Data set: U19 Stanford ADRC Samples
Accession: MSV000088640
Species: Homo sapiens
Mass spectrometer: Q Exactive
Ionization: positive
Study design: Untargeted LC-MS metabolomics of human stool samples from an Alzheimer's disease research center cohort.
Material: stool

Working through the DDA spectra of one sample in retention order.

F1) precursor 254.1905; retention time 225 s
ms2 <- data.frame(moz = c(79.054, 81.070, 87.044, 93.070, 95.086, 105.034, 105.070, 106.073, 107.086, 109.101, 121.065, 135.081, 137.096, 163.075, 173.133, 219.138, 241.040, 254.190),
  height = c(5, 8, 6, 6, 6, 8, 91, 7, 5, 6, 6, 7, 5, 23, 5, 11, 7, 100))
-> The ion is C18H24N+. (p = 0.96).
Peaks: 254.190 = C18H24N+ (precursor); 173.133 = C13H17+ (loss of C5H7N); 109.101 = C8H13+; 107.086 = C8H11+; 105.070 = C8H9+; 95.086 = C7H11+; 93.070 = C7H9+; 81.070 = C6H9+; 79.054 = C6H7+

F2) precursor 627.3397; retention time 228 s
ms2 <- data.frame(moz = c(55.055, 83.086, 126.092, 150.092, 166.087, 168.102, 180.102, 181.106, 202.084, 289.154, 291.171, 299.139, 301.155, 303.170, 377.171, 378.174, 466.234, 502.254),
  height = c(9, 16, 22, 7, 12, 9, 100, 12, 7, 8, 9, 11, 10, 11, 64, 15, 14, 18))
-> Likely formula C33H46N4O8 ([M+H]+, ion C33H47N4O8+). Likely class: Tetrapyrroles and derivatives. (p = 0.93).
Peaks: 466.234 = C26H32N3O5+; 377.171 = C19H25N2O6+; 303.170 = C17H23N2O3+; 301.155 = C17H21N2O3+; 299.139 = C17H19N2O3+; 291.171 = C16H23N2O3+; 289.154 = C16H21N2O3+; 180.102 = C10H14NO2+; 168.102 = C9H14NO2+; 166.087 = C9H12NO2+; 150.092 = C9H12NO+; 126.092 = C7H12NO+; 83.086 = C6H11+; 55.055 = C4H7+

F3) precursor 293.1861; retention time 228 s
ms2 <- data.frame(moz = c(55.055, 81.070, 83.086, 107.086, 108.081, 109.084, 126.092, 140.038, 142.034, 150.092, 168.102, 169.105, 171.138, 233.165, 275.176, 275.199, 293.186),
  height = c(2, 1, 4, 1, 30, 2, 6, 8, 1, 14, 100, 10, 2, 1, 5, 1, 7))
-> The ion is C16H25N2O3+. (p = 0.98).
Peaks: 293.186 = C16H25N2O3+ (precursor); 275.176 = C16H23N2O2+ (loss of H2O); 168.102 = C9H14NO2+; 150.092 = C9H12NO+; 126.092 = C7H12NO+; 108.081 = C7H10N+

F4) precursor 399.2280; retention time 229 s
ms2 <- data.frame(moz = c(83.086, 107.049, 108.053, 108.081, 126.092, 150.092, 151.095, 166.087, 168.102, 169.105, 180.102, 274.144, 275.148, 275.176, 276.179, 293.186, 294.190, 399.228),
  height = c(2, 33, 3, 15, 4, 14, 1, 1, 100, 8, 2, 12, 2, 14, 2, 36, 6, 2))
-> Best ion formula, uncertain: C23H31N2O4+. (p = 0.85).
Peaks: 399.228 = C23H31N2O4+ (precursor); 293.186 = C16H25N2O3+; 275.176 = C16H23N2O2+; 274.144 = C16H20NO3+; 168.102 = C9H14NO2+; 150.092 = C9H12NO+; 108.081 = C7H10N+; 107.049 = C7H7O+

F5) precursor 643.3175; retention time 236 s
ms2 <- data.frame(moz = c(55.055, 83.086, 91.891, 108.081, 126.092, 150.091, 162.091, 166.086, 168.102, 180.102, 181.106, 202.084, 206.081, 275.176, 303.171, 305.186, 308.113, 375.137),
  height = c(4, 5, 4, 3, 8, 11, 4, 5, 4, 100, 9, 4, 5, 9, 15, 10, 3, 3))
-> The ion is C33H47N4O7S+. (p = 0.95).
Peaks: 305.186 = C17H25N2O3+; 303.171 = C17H23N2O3+; 275.176 = C16H23N2O2+; 206.081 = C11H12NO3+; 180.102 = C10H14NO2+; 166.086 = C9H12NO2+; 162.091 = C10H12NO+; 150.091 = C9H12NO+; 126.092 = C7H12NO+; 83.086 = C6H11+

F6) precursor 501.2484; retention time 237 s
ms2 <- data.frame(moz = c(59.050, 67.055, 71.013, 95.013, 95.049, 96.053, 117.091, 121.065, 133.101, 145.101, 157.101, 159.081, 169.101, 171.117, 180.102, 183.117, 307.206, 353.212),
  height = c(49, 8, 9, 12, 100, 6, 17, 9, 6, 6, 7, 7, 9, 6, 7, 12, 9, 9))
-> The ion is C28H37O8+. (p = 0.93).
Peaks: 353.212 = C23H29O3+; 307.206 = C22H27O+; 183.117 = C14H15+; 171.117 = C13H15+; 169.101 = C13H13+; 159.081 = C11H11O+; 157.101 = C12H13+; 145.101 = C11H13+; 133.101 = C10H13+; 121.065 = C8H9O+; 117.091 = C6H13O2+; 95.049 = C6H7O+; 95.013 = C5H3O2+; 71.013 = C3H3O2+; 67.055 = C5H7+; 59.050 = C3H7O+

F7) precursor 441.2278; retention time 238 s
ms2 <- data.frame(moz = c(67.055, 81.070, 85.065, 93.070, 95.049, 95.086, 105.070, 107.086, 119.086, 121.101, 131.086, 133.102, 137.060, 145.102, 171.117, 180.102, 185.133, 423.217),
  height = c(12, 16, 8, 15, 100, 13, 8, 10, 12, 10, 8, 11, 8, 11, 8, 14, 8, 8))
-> The ion is C26H33O6+. (p = 0.98).
Peaks: 423.217 = C26H31O5+ (loss of H2O); 185.133 = C14H17+; 171.117 = C13H15+; 145.102 = C11H13+; 137.060 = C8H9O2+; 133.102 = C10H13+; 131.086 = C10H11+; 121.101 = C9H13+; 119.086 = C9H11+; 107.086 = C8H11+; 105.070 = C8H9+; 95.086 = C7H11+; 95.049 = C6H7O+; 93.070 = C7H9+; 85.065 = C5H9O+; 81.070 = C6H9+; 67.055 = C5H7+

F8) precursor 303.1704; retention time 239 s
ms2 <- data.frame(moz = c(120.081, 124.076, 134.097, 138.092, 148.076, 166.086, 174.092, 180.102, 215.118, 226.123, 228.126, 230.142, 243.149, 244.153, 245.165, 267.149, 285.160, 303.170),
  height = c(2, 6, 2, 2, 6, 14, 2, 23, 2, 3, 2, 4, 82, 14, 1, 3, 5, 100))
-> The ion is C17H23N2O3+. (p = 0.99).
Peaks: 303.170 = C17H23N2O3+ (precursor); 285.160 = C17H21N2O2+ (loss of H2O); 243.149 = C15H19N2O+ (loss of C2H4O2); 180.102 = C10H14NO2+; 166.086 = C9H12NO2+; 148.076 = C9H10NO+; 124.076 = C7H10NO+

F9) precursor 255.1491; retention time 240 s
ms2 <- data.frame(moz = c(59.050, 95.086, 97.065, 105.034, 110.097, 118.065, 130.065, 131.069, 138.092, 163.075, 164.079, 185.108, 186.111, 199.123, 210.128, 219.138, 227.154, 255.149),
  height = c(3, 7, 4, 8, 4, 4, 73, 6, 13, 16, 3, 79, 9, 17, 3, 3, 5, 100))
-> The ion is C16H19N2O+. Likely class: Indoles and derivatives. (p = 0.99).
Peaks: 255.149 = C16H19N2O+ (precursor); 227.154 = C15H19N2+ (loss of CO); 199.123 = C13H15N2+ (loss of C3H4O); 185.108 = C12H13N2+ (loss of C4H6O); 138.092 = C8H12NO+; 130.065 = C9H8N+; 118.065 = C8H8N+; 110.097 = C7H12N+; 105.034 = C7H5O+; 97.065 = C6H9O+; 95.086 = C7H11+

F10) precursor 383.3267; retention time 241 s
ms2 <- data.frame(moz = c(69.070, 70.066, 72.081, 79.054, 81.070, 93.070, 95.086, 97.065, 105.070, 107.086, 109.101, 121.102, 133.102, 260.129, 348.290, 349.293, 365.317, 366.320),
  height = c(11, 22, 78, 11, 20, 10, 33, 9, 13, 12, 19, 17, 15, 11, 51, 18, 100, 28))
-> Likely formula C22H42N2O3 ([M+H]+, ion C22H43N2O3+). (p = 0.94).
Peaks: 365.317 = C22H41N2O2+ (loss of H2O); 348.290 = C22H38NO2+ (loss of H2O + NH3); 133.102 = C10H13+; 121.102 = C9H13+; 109.101 = C8H13+; 107.086 = C8H11+; 105.070 = C8H9+; 97.065 = C6H9O+; 95.086 = C7H11+; 93.070 = C7H9+; 81.070 = C6H9+; 79.054 = C6H7+; 72.081 = C4H10N+; 70.066 = C4H8N+; 69.070 = C5H9+

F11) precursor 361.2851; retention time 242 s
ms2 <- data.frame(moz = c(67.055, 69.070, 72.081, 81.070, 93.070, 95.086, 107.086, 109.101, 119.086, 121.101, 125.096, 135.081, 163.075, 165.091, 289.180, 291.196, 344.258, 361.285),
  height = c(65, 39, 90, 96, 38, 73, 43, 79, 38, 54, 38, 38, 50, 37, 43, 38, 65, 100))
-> Best ion formula, uncertain: C22H37N2O2+. (p = 0.59).
Peaks: 361.285 = C22H37N2O2+ (precursor); 344.258 = C22H34NO2+ (loss of NH3); 165.091 = C10H13O2+; 163.075 = C10H11O2+; 135.081 = C9H11O+; 125.096 = C8H13O+; 121.101 = C9H13+; 119.086 = C9H11+; 109.101 = C8H13+; 107.086 = C8H11+; 95.086 = C7H11+; 93.070 = C7H9+; 81.070 = C6H9+; 72.081 = C4H10N+; 69.070 = C5H9+; 67.055 = C5H7+

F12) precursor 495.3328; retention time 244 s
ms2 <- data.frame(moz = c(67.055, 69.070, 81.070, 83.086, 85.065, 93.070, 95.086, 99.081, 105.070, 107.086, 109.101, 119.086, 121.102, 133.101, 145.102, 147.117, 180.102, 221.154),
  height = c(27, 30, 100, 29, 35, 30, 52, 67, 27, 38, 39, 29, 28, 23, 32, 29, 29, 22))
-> Formula only (level 4): C28H46O7, [M+H]+.
Peaks: 221.154 = C14H21O2+; 147.117 = C11H15+; 145.102 = C11H13+; 133.101 = C10H13+; 121.102 = C9H13+; 119.086 = C9H11+; 109.101 = C8H13+; 107.086 = C8H11+; 105.070 = C8H9+; 99.081 = C6H11O+; 95.086 = C7H11+; 93.070 = C7H9+; 85.065 = C5H9O+; 83.086 = C6H11+; 81.070 = C6H9+; 69.070 = C5H9+; 67.055 = C5H7+
